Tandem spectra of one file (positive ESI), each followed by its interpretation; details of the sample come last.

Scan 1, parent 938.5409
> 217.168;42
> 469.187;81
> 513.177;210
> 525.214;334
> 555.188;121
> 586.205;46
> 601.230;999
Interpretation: Unassigned. RT 917 s.

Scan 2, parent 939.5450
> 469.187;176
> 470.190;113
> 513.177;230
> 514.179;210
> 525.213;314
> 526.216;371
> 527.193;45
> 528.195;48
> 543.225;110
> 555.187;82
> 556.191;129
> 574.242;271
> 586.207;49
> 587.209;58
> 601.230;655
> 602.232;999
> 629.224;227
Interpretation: Not annotated. RT 906 s.

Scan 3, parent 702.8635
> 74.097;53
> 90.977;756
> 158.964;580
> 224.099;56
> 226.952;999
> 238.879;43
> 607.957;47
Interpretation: Unassigned. RT 914 s.

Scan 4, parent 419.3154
> 57.071;401 C4H9+
> 71.086;859 C5H11+
> 85.102;387 C6H13+
> 101.125;47
> 139.867;46
> 139.891;47
> 149.023;999 C8H5O3+
> 303.319;73
> 372.280;47
Interpretation: Level 4: C26H42O4 | [M+H]+. RT 909 s.

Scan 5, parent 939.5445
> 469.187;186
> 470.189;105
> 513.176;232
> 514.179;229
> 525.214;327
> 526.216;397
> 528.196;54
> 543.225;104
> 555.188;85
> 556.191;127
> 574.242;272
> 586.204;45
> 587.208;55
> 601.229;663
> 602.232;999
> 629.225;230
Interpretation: No confident match or formula. RT 912 s.

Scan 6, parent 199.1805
> 72.045;79 C3H6NO+
> 74.097;999 C4H12N+
> 83.086;60 C6H11+
> 100.076;330 C5H10NO+
> 199.180;271 C11H23N2O+ precursor
Interpretation: C11H23N2O+; most likely C11H22N2O as [M+H]+. No structure assigned. Class: Organic carbonic acids and derivatives. (p = 0.96). RT 908 s.
Ranked candidates for C11H22N2O [M+H]+: 3-cyclohexyl-1,1-diethylurea, CCN(CC)C(=O)NC1CCCCC1: 0.20; not listed: 0.80

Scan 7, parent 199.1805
> 72.045;62 C3H6NO+
> 74.097;999 C4H12N+
> 83.086;68 C6H11+
> 100.076;291 C5H10NO+
> 199.181;233 C11H23N2O+ precursor
Interpretation: C11H23N2O+; most likely C11H22N2O as [M+H]+. No structure assigned. Class: Organic carbonic acids and derivatives. (p = 0.96). RT 914 s.
Ranked candidates for C11H22N2O [M+H]+: 3-cyclohexyl-1,1-diethylurea, CCN(CC)C(=O)NC1CCCCC1: 0.20; not listed: 0.80

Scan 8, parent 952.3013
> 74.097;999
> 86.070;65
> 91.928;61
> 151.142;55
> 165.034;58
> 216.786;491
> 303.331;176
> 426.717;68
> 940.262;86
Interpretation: No confident match or formula. RT 910 s.

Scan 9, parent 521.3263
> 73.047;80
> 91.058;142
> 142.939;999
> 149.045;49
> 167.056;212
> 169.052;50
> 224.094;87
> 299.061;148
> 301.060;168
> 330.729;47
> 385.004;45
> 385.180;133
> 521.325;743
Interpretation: No annotation. RT 912 s.

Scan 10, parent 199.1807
> 72.045;75 C3H6NO+
> 74.097;999 C4H12N+
> 83.086;82 C6H11+
> 100.076;322 C5H10NO+
> 199.180;250 C11H23N2O+ precursor
Interpretation: C11H23N2O+; most likely C11H22N2O as [M+H]+. No structure assigned. Class: Organic carbonic acids and derivatives. (p = 0.96). RT 920 s.
Ranked candidates for C11H22N2O [M+H]+: 3-cyclohexyl-1,1-diethylurea, CCN(CC)C(=O)NC1CCCCC1: 0.20; not listed: 0.80

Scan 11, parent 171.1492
> 55.055;84 C4H7+
> 72.045;799 C3H6NO+
> 83.086;237 C6H11+
> 89.071;999 C3H9N2O+
> 171.149;911 C9H19N2O+ precursor
Interpretation: C9H19N2O+; most likely C9H18N2O as [M+H]+. No structure assigned. (p = 0.91). RT 916 s.
Ranked candidates for C9H18N2O [M+H]+: 3-Cyclohexyl-1,1-dimethylurea, CN(C)C(=O)NC1CCCCC1: 0.28; not listed: 0.72

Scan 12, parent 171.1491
> 55.055;88 C4H7+
> 72.045;856 C3H6NO+
> 83.086;236 C6H11+
> 89.071;999 C3H9N2O+
> 171.149;875 C9H19N2O+ precursor
Interpretation: C9H19N2O+; most likely C9H18N2O as [M+H]+. No structure assigned. (p = 0.91). RT 910 s.
Ranked candidates for C9H18N2O [M+H]+: 3-Cyclohexyl-1,1-dimethylurea, CN(C)C(=O)NC1CCCCC1: 0.28; not listed: 0.72

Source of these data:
Instrument: Q Exactive HF
Study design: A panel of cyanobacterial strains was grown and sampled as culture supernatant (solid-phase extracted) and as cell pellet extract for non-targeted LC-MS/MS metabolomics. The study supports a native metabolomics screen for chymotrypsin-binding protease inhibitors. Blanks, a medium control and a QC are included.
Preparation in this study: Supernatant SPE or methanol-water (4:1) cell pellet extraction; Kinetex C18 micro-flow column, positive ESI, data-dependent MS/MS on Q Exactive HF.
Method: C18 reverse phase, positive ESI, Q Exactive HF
Run type: pooled QC
Project: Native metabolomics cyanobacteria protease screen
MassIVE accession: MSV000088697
